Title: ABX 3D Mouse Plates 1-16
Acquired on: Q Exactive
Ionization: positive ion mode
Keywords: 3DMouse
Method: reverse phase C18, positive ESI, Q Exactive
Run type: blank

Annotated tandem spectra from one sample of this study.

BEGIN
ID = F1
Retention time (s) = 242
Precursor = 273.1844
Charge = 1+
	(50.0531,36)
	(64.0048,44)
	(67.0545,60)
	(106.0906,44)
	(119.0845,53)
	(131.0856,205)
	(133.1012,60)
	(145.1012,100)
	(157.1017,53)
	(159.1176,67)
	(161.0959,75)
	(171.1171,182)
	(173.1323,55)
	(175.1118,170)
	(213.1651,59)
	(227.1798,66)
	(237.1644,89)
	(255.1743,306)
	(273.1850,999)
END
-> Ion formula C18H25O2+; adduct and structure open.
Peak formulas, by exact mass: 273.1850 = C18H25O2+ precursor; 255.1743 = C18H23O+; 237.1644 = C18H21+; 227.1798 = C17H23+; 213.1651 = C16H21+; 175.1118 = C12H15O+; 173.1323 = C13H17+; 171.1171 = C13H15+; 161.0959 = C11H13O+; 159.1176 = C12H15+; 157.1017 = C12H13+; 145.1012 = C11H13+; 133.1012 = C10H13+; 131.0856 = C10H11+; 67.0545 = C5H7+

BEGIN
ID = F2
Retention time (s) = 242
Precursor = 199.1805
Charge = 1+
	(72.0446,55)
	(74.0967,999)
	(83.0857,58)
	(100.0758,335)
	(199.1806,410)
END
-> Likely formula C11H22N2O ([M+H]+, ion C11H23N2O+). Likely class: Organic carbonic acids and derivatives.
Peak formulas, by exact mass: 199.1806 = C11H23N2O+ precursor; 100.0758 = C5H10NO+; 83.0857 = C6H11+; 74.0967 = C4H12N+; 72.0446 = C3H6NO+
Structure candidates for C11H22N2O [M+H]+, most likely first: 3-cyclohexyl-1,1-diethylurea, CCN(CC)C(=O)NC1CCCCC1 (20%); something else (80%)

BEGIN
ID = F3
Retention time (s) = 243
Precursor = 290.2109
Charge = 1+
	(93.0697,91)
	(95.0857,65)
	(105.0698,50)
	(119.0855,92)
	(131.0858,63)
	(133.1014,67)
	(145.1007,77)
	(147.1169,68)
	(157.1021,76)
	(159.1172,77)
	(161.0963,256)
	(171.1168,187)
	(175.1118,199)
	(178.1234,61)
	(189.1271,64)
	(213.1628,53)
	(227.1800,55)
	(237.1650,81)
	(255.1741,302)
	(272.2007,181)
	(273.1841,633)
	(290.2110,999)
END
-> Ion formula C18H28NO2+; adduct and structure open.
Peak formulas, by exact mass: 290.2110 = C18H28NO2+ precursor; 273.1841 = C18H25O2+; 272.2007 = C18H26NO+; 255.1741 = C18H23O+; 237.1650 = C18H21+; 227.1800 = C17H23+; 189.1271 = C13H17O+; 178.1234 = C11H16NO+; 175.1118 = C12H15O+; 171.1168 = C13H15+; 161.0963 = C11H13O+; 159.1172 = C12H15+; 157.1021 = C12H13+; 147.1169 = C11H15+; 145.1007 = C11H13+; 133.1014 = C10H13+; 131.0858 = C10H11+; 119.0855 = C9H11+; 105.0698 = C8H9+; 95.0857 = C7H11+; 93.0697 = C7H9+

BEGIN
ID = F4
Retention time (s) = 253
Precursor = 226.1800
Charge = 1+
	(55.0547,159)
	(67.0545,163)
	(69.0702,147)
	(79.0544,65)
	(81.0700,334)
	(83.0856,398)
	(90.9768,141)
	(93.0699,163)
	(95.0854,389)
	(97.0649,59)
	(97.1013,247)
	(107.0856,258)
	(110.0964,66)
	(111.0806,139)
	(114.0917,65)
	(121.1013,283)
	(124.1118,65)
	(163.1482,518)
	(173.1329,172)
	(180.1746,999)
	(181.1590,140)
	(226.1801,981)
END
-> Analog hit: FA 13:1;O2 | [M+H-H2O]+ | delta -0.9840 | +HN -O. Ion formula C13H24NO2+. Suggests O replaced by NH (such as acid to amide). The formula is firmer than the structure.
Peak formulas, by exact mass: 226.1801 = C13H24NO2+ precursor; 181.1590 = C12H21O+; 180.1746 = C12H22N+; 163.1482 = C12H19+; 124.1118 = C8H14N+; 121.1013 = C9H13+; 114.0917 = C6H12NO+; 111.0806 = C7H11O+; 110.0964 = C7H12N+; 107.0856 = C8H11+; 97.1013 = C7H13+; 97.0649 = C6H9O+; 95.0854 = C7H11+; 93.0699 = C7H9+; 83.0856 = C6H11+; 81.0700 = C6H9+; 79.0544 = C6H7+; 69.0702 = C5H9+; 67.0545 = C5H7+; 55.0547 = C4H7+

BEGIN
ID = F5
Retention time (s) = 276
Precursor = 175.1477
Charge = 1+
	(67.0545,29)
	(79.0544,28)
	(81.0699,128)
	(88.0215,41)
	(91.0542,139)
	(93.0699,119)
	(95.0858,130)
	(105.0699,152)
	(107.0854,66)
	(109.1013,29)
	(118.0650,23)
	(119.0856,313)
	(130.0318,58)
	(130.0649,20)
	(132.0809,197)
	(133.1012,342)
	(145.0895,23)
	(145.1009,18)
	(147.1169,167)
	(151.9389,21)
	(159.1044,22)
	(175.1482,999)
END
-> Ion formula C13H19+; adduct and structure open. Possibly formed in the source.
Peak formulas, by exact mass: 175.1482 = C13H19+ precursor; 147.1169 = C11H15+; 145.1009 = C11H13+; 133.1012 = C10H13+; 119.0856 = C9H11+; 109.1013 = C8H13+; 107.0854 = C8H11+; 105.0699 = C8H9+; 95.0858 = C7H11+; 93.0699 = C7H9+; 91.0542 = C7H7+; 81.0699 = C6H9+; 79.0544 = C6H7+; 67.0545 = C5H7+

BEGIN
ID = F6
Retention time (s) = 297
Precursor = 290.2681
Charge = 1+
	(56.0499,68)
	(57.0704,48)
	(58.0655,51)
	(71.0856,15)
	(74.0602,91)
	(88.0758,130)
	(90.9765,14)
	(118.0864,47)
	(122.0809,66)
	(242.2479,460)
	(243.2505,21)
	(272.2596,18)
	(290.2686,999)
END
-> Likely formula C16H35NO3 ([M+H]+, ion C16H36NO3+). Likely class: Organonitrogen compounds.
Peak formulas, by exact mass: 290.2686 = C16H36NO3+ precursor; 242.2479 = C15H32NO+; 122.0809 = C4H12NO3+; 118.0864 = C5H12NO2+; 88.0758 = C4H10NO+; 74.0602 = C3H8NO+; 58.0655 = C3H8N+; 57.0704 = C4H9+; 56.0499 = C3H6N+
Structure candidates for C16H35NO3 [M+H]+, most likely first: N,N-bis(2-hydroxyethyl)dodecan-1-amine oxide, CCCCCCCCCCCC[N+]([O-])(CCO)CCO (49%); something else (51%)

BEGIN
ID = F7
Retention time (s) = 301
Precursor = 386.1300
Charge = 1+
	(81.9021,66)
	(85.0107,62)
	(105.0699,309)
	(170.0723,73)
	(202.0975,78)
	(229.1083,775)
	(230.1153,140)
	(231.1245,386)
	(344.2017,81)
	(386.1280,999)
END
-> Likely formula C18H19N5O3S ([M+H]+, ion C18H20N5O3S+).
Peak formulas, by exact mass: 386.1280 = C18H20N5O3S+ precursor; 231.1245 = C12H15N4O+; 229.1083 = C12H13N4O+; 202.0975 = C11H12N3O+; 170.0723 = C10H8N3+; 105.0699 = C8H9+; 85.0107 = C4H5S+

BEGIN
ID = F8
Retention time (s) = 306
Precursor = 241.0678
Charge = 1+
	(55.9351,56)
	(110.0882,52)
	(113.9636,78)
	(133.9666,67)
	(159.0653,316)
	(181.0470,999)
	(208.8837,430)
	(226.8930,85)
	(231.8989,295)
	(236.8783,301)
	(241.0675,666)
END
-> [M+Na]+ of C9H14O6: triacetin, CC(=O)OCC(COC(C)=O)OC(C)=O, or an isomer much like it. Likely class: Glycerolipids.
Peak formulas, by exact mass: 241.0675 = C9H14NaO6+ precursor; 181.0470 = C7H10NaO4+; 159.0653 = C7H11O4+
Structure candidates for C9H14O6 [M+Na]+, most likely first: triacetin, CC(=O)OCC(COC(C)=O)OC(C)=O (47%); something else (53%)

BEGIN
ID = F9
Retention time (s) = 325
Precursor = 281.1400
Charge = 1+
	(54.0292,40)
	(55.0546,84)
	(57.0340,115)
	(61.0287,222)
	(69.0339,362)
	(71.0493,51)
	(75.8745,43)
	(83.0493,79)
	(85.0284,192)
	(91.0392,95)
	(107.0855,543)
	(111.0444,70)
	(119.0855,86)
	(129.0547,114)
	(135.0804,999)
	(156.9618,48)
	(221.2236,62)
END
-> Ion formula C15H21O5+; adduct and structure open.
Peak formulas, by exact mass: 135.0804 = C9H11O+; 129.0547 = C6H9O3+; 119.0855 = C9H11+; 111.0444 = C6H7O2+; 107.0855 = C8H11+; 91.0392 = C3H7O3+; 85.0284 = C4H5O2+; 83.0493 = C5H7O+; 71.0493 = C4H7O+; 69.0339 = C4H5O+; 61.0287 = C2H5O2+; 57.0340 = C3H5O+; 55.0546 = C4H7+
Structure candidates for C15H22O6 [M+H-H2O]+, most likely first: Cc1ccc(C2OC(CO)C(O)C(C(O)CO)O2)cc1C (18%); Cc1ccc(C2OCC(O)C(C(O)C(O)CO)O2)cc1C (8%); something else (74%)

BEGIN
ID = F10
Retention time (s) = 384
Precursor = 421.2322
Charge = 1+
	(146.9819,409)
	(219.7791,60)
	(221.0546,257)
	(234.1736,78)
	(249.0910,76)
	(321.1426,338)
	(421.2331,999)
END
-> Likely formula C18H39O7P ([M+Na]+, ion C18H39NaO7P+).
Peak formulas, by exact mass: 421.2331 = C18H39NaO7P+ precursor; 321.1426 = C12H27NaO6P+; 221.0546 = C6H15NaO5P+; 146.9819 = C2H5NaO4P+
Structure candidates for C18H39O7P [M+Na]+, most likely first: Tri(butoxyethyl)phosphate, CCCCOCCOP(=O)(OCCOCCCC)OCCOCCCC (17%); something else (83%)

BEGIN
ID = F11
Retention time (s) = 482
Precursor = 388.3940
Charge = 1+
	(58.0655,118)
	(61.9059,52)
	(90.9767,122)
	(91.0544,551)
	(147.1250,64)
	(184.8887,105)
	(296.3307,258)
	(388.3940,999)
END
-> [M]+ of C27H50N: N-Benzyldimethylstearyl ammonium, CCCCCCCCCCCCCCCCCC[N+](C)(C)Cc1ccccc1, or an isomer much like it.
Peak formulas, by exact mass: 388.3940 = C27H50N+ precursor; 296.3307 = C20H42N+; 91.0544 = C7H7+; 58.0655 = C3H8N+
Structure candidates for C27H50N [M]+, most likely first: N-Benzyldimethylstearyl ammonium, CCCCCCCCCCCCCCCCCC[N+](C)(C)Cc1ccccc1 (94%); something else (6%)

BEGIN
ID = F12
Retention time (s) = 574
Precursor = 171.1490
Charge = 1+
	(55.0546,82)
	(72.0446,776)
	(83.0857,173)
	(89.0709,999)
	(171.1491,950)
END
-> Likely formula C9H18N2O ([M+H]+, ion C9H19N2O+).
Peak formulas, by exact mass: 171.1491 = C9H19N2O+ precursor; 89.0709 = C3H9N2O+; 83.0857 = C6H11+; 72.0446 = C3H6NO+; 55.0546 = C4H7+
Structure candidates for C9H18N2O [M+H]+, most likely first: 3-Cyclohexyl-1,1-dimethylurea, CN(C)C(=O)NC1CCCCC1 (28%); something else (72%)

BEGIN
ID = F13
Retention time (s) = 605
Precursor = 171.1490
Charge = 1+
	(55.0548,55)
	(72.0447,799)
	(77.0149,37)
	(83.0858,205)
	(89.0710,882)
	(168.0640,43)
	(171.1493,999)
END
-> Likely formula C9H18N2O ([M+H]+, ion C9H19N2O+).
Peak formulas, by exact mass: 171.1493 = C9H19N2O+ precursor; 89.0710 = C3H9N2O+; 83.0858 = C6H11+; 72.0447 = C3H6NO+; 55.0548 = C4H7+
Structure candidates for C9H18N2O [M+H]+, most likely first: 3-Cyclohexyl-1,1-dimethylurea, CN(C)C(=O)NC1CCCCC1 (28%); something else (72%)

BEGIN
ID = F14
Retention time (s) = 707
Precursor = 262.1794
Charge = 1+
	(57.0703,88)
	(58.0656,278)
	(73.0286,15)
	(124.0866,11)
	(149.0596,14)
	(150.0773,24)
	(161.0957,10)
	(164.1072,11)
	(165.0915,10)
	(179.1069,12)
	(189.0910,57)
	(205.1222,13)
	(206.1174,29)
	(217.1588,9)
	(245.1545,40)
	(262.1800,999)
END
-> Ion formula C16H24NO2+; adduct and structure open.
Peak formulas, by exact mass: 262.1800 = C16H24NO2+ precursor; 245.1545 = C16H21O2+; 206.1174 = C12H16NO2+; 205.1222 = C13H17O2+; 189.0910 = C12H13O2+; 179.1069 = C11H15O2+; 164.1072 = C10H14NO+; 149.0596 = C9H9O2+; 73.0286 = C3H5O2+; 58.0656 = C3H8N+; 57.0703 = C4H9+

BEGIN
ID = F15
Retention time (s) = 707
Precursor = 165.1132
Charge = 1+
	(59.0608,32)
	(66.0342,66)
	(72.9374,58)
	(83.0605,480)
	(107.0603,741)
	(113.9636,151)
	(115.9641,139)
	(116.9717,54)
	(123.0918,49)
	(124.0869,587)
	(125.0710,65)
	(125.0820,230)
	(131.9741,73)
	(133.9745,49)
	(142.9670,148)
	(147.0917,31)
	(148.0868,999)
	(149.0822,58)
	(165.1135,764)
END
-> Ion formula C8H13N4+; adduct and structure open.
Peak formulas, by exact mass: 165.1135 = C8H13N4+ precursor; 149.0822 = C7H9N4+; 148.0868 = C8H10N3+; 125.0820 = C5H9N4+; 124.0869 = C6H10N3+; 123.0918 = C7H11N2+; 107.0603 = C6H7N2+; 83.0605 = C4H7N2+; 66.0342 = C4H4N+

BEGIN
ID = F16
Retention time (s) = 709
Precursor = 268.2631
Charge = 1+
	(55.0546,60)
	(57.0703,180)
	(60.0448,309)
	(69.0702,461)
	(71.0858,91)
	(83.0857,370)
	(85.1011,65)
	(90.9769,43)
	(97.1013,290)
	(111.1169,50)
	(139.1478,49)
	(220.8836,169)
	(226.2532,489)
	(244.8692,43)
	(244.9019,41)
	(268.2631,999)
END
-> Likely formula C17H33NO ([M+H]+, ion C17H34NO+).
Peak formulas, by exact mass: 268.2631 = C17H34NO+ precursor; 226.2532 = C15H32N+; 139.1478 = C10H19+; 111.1169 = C8H15+; 97.1013 = C7H13+; 85.1011 = C6H13+; 83.0857 = C6H11+; 71.0858 = C5H11+; 69.0702 = C5H9+; 60.0448 = C2H6NO+; 57.0703 = C4H9+; 55.0546 = C4H7+
Structure candidates for C17H33NO [M+H]+, most likely first: N-[(E)-pentadec-2-enyl]acetamide, CCCCCCCCCCCCC=CCNC(C)=O (26%); something else (74%)
